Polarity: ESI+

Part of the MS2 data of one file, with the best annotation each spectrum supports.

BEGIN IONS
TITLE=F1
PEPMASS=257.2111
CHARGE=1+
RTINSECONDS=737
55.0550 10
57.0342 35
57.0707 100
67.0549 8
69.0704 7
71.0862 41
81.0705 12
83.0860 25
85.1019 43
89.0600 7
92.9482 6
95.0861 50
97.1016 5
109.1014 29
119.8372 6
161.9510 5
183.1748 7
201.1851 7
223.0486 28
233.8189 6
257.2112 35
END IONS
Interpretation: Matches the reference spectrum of MG 12:0: C15H30O4, ion [M+H-H2O]+. Branching and the place of the chain on the backbone are not determined. Class: monoacylglycerol.
Assigned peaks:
- 55.0550 C4H7+
- 57.0342 C3H5O+
- 57.0707 C4H9+
- 67.0549 C5H7+
- 69.0704 C5H9+
- 71.0862 C5H11+
- 81.0705 C6H9+
- 83.0860 C6H11+
- 85.1019 C6H13+
- 95.0861 C7H11+
- 97.1016 C7H13+
- 109.1014 C8H13+
- 183.1748 C12H23O+ (loss of C3H6O2)
- 201.1851 C12H25O2+ (loss of C3H4O)
- 257.2112 C15H29O3+ (precursor)

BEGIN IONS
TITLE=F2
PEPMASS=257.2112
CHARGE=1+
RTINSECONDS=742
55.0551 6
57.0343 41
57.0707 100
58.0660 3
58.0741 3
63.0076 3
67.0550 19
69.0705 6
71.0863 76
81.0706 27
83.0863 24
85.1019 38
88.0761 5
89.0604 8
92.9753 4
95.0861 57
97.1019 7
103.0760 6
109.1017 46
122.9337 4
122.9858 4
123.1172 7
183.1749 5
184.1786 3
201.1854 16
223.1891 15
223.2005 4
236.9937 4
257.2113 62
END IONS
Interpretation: The ion is C15H29O3+. Likely class: Glycerolipids.
Assigned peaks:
- 55.0551 C4H7+
- 57.0343 C3H5O+
- 57.0707 C4H9+
- 67.0550 C5H7+
- 69.0705 C5H9+
- 71.0863 C5H11+
- 81.0706 C6H9+
- 83.0863 C6H11+
- 85.1019 C6H13+
- 95.0861 C7H11+
- 97.1019 C7H13+
- 103.0760 C5H11O2+
- 109.1017 C8H13+
- 183.1749 C12H23O+ (loss of C3H6O2)
- 201.1854 C12H25O2+ (loss of C3H4O)
- 257.2113 C15H29O3+ (precursor)

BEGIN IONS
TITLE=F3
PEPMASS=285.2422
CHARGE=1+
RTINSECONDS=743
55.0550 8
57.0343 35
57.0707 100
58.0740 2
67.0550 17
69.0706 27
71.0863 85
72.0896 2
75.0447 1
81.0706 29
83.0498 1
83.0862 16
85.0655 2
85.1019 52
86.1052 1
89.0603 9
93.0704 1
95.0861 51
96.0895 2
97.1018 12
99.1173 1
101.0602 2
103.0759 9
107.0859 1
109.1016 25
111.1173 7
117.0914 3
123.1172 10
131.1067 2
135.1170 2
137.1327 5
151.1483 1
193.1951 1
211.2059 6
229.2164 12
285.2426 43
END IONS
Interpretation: The ion is C17H33O3+. Likely class: Glycerolipids.
Assigned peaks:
- 55.0550 C4H7+
- 57.0343 C3H5O+
- 57.0707 C4H9+
- 67.0550 C5H7+
- 69.0706 C5H9+
- 71.0863 C5H11+
- 81.0706 C6H9+
- 83.0862 C6H11+
- 85.1019 C6H13+
- 95.0861 C7H11+
- 97.1018 C7H13+
- 103.0759 C5H11O2+
- 109.1016 C8H13+
- 111.1173 C8H15+
- 137.1327 C10H17+
- 211.2059 C14H27O+ (loss of C3H6O2)
- 285.2426 C17H33O3+ (precursor)

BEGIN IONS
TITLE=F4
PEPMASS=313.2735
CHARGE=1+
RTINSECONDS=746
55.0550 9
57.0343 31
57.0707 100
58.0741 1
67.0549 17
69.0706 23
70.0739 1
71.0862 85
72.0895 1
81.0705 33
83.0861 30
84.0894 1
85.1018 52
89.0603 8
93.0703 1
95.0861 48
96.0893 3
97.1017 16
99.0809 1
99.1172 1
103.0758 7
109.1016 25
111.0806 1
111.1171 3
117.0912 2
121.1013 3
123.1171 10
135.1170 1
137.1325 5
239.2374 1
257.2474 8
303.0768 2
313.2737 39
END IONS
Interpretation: The ion is C19H37O3+. Likely class: Glycerolipids.
Assigned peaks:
- 55.0550 C4H7+
- 57.0343 C3H5O+
- 57.0707 C4H9+
- 67.0549 C5H7+
- 69.0706 C5H9+
- 71.0862 C5H11+
- 81.0705 C6H9+
- 83.0861 C6H11+
- 85.1018 C6H13+
- 95.0861 C7H11+
- 97.1017 C7H13+
- 103.0758 C5H11O2+
- 109.1016 C8H13+
- 137.1325 C10H17+
- 313.2737 C19H37O3+ (precursor)

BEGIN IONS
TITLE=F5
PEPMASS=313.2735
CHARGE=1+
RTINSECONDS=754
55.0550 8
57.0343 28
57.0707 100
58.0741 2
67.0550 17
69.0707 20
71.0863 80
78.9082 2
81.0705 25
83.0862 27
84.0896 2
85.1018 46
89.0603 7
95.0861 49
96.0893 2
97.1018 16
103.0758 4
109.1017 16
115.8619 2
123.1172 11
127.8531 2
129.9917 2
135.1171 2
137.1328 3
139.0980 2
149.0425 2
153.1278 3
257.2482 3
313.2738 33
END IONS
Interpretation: The ion is C19H37O3+. Likely class: Glycerolipids.
Assigned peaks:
- 55.0550 C4H7+
- 57.0343 C3H5O+
- 57.0707 C4H9+
- 67.0550 C5H7+
- 69.0707 C5H9+
- 71.0863 C5H11+
- 81.0705 C6H9+
- 83.0862 C6H11+
- 85.1018 C6H13+
- 95.0861 C7H11+
- 97.1018 C7H13+
- 109.1017 C8H13+
- 313.2738 C19H37O3+ (precursor)

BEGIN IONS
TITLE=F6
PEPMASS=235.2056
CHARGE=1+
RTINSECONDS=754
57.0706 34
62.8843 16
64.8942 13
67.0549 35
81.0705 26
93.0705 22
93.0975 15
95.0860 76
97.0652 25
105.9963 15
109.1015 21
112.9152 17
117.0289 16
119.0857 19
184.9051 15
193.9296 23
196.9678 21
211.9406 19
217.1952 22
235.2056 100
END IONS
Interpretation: The ion is C16H27O+.
Assigned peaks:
- 57.0706 C4H9+
- 67.0549 C5H7+
- 81.0705 C6H9+
- 93.0705 C7H9+
- 95.0860 C7H11+
- 97.0652 C6H9O+
- 109.1015 C8H13+
- 119.0857 C9H11+
- 235.2056 C16H27O+ (precursor)

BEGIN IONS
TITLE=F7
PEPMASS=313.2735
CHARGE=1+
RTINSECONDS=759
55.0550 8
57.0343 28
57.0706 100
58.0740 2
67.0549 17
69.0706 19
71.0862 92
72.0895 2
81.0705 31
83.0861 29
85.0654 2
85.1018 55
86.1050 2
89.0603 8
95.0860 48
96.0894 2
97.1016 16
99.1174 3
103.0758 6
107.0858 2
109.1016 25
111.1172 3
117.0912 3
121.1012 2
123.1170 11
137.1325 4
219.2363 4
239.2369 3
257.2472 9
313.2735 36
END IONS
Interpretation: The ion is C19H37O3+. Likely class: Glycerolipids.
Assigned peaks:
- 55.0550 C4H7+
- 57.0343 C3H5O+
- 57.0706 C4H9+
- 67.0549 C5H7+
- 69.0706 C5H9+
- 71.0862 C5H11+
- 81.0705 C6H9+
- 83.0861 C6H11+
- 85.1018 C6H13+
- 95.0860 C7H11+
- 97.1016 C7H13+
- 103.0758 C5H11O2+
- 109.1016 C8H13+
- 137.1325 C10H17+
- 313.2735 C19H37O3+ (precursor)

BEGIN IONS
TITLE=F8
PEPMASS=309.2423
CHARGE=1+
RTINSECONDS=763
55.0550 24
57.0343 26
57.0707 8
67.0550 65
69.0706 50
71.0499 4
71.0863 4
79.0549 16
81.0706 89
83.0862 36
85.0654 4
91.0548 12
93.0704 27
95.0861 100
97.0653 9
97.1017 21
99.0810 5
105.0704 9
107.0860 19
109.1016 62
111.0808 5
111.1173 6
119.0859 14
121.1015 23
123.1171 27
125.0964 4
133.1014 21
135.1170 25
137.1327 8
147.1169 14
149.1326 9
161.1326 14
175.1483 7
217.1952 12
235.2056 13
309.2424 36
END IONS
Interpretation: The ion is C19H33O3+.
Assigned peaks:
- 55.0550 C4H7+
- 57.0343 C3H5O+
- 57.0707 C4H9+
- 67.0550 C5H7+
- 69.0706 C5H9+
- 79.0549 C6H7+
- 81.0706 C6H9+
- 83.0862 C6H11+
- 85.0654 C5H9O+
- 91.0548 C7H7+
- 93.0704 C7H9+
- 95.0861 C7H11+
- 97.0653 C6H9O+
- 97.1017 C7H13+
- 99.0810 C6H11O+
- 105.0704 C8H9+
- 107.0860 C8H11+
- 109.1016 C8H13+
- 111.0808 C7H11O+
- 111.1173 C8H15+
- 119.0859 C9H11+
- 125.0964 C8H13O+
- 133.1014 C10H13+
- 137.1327 C10H17+
- 147.1169 C11H15+
- 149.1326 C11H17+
- 161.1326 C12H17+
- 175.1483 C13H19+
- 309.2424 C19H33O3+ (precursor)
